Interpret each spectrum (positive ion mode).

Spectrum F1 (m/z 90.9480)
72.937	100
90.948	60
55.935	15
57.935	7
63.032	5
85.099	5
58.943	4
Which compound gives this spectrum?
Not annotated. Eluted at 440 s.

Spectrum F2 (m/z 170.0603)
115.054	100	C9H7+ loss of C2HNO
170.060	60	C11H8NO+ (precursor)
142.065	32	C10H8N+ loss of CO
93.058	5
71.034	4
85.958	4
What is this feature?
Composition C11H8NO+; not identified further. Eluted at 516 s.

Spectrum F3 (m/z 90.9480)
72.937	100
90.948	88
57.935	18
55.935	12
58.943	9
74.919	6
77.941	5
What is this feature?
Unknown. Eluted at 526 s.

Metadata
Organism or sample type: Mus musculus
Instrument: Orbitrap ID-X
Preparation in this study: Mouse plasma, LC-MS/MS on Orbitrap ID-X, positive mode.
Material: plasma
Method: positive mode, Orbitrap ID-X
Treatment: untreated control
Data set: Snake Metabolomics bothrops Daboia
